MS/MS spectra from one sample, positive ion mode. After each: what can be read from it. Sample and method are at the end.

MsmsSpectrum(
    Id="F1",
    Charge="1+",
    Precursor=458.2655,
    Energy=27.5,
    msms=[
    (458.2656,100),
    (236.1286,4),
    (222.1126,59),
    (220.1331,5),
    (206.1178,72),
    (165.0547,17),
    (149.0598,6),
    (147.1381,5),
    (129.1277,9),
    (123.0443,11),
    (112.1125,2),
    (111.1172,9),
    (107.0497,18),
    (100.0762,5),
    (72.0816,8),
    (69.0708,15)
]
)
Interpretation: Composition C25H36N3O5+; not identified further.

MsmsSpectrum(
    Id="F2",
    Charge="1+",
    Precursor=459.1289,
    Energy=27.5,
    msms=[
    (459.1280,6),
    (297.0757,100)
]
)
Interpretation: Composition C23H23O10+; not identified further.
Chance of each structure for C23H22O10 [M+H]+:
  O=c1c(-c2ccc3c(c2)OCCO3)coc2cc(OC3OC(CO)C(O)C(O)C3O)ccc12 (0.28)
  CC(=O)c1cc2c(=O)c(-c3ccc(O)cc3)coc2cc1OC1OC(CO)C(O)C(O)C1O (0.06)
  not listed (0.66)

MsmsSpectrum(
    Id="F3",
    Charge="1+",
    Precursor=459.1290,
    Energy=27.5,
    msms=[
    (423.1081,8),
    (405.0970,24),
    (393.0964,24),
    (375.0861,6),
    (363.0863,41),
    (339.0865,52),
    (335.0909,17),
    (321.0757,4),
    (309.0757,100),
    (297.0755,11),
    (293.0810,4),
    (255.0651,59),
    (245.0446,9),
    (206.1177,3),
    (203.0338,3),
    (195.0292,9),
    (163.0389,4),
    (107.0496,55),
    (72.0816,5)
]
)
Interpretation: Formula only (level 4): ion C23H23O10+; adduct uncertain.

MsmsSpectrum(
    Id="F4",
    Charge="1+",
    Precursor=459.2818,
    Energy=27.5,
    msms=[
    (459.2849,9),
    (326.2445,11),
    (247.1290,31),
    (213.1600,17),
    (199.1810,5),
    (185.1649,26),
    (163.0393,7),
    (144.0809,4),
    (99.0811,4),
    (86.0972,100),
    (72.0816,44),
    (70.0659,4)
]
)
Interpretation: Likely formula C21H38N4O7 ([M+H]+, ion C21H39N4O7+).

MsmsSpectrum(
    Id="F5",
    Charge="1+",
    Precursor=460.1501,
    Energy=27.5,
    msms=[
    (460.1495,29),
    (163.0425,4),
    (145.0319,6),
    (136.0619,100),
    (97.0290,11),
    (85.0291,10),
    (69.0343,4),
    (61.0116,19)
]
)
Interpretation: Composition C17H26N5O8S+; not identified further.

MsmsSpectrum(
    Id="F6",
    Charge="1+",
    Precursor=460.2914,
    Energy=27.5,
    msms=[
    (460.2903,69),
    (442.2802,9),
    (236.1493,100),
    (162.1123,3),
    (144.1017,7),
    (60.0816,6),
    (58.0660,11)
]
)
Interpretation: Formula C23H41NO8 ([M+H]+), rings plus double bonds: 4. No structure assigned.

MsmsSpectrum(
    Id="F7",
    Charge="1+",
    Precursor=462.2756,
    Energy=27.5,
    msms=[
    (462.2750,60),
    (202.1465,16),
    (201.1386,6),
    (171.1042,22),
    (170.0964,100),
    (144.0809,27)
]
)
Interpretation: Composition C28H36N3O3+; not identified further.

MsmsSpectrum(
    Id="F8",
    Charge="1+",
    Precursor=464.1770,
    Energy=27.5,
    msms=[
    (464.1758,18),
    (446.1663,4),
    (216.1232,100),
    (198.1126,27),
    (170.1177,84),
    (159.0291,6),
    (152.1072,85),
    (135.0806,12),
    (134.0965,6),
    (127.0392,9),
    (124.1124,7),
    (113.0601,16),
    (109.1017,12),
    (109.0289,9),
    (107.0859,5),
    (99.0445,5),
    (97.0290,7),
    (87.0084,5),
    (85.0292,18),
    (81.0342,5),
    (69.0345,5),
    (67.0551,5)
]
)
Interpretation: Tentative composition C19H30NO12+.

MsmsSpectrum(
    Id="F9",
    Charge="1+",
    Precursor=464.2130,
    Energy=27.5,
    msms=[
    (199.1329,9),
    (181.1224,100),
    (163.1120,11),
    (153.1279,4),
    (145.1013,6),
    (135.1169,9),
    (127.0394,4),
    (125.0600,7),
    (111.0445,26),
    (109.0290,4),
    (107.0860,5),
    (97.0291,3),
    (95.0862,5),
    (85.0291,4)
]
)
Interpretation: Likely formula C20H30O11 ([M+NH4]+, ion C20H34NO11+).

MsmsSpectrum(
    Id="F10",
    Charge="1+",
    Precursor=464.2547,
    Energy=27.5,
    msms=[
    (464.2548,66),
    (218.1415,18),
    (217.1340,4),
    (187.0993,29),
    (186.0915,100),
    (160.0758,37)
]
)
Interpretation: Composition C27H34N3O4+; not identified further.

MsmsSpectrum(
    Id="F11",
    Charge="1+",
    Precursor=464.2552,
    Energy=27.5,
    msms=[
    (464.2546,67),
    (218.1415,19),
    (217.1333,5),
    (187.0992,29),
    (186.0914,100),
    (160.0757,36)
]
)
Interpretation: Composition C27H34N3O4+; not identified further.

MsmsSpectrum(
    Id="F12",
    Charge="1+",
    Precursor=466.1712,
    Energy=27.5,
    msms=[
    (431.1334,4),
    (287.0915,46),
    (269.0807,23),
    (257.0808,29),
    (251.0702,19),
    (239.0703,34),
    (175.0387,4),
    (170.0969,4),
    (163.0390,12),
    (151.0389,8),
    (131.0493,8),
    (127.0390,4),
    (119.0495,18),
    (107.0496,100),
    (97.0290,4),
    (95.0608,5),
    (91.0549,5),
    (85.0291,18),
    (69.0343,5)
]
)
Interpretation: Likely formula C22H24O10 ([M+NH4]+, ion C22H28NO10+).
Chance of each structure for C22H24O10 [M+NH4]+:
  O=C(O)c1ccc2c(c1)C(CO)C(c1ccc(OC3OC(CO)C(O)C(O)C3O)cc1)O2 (in silico) (0.13)
  not listed (0.87)

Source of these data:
Study organism: Selaginella moellendorffii
Mass spectrometer: Q Exactive
Study: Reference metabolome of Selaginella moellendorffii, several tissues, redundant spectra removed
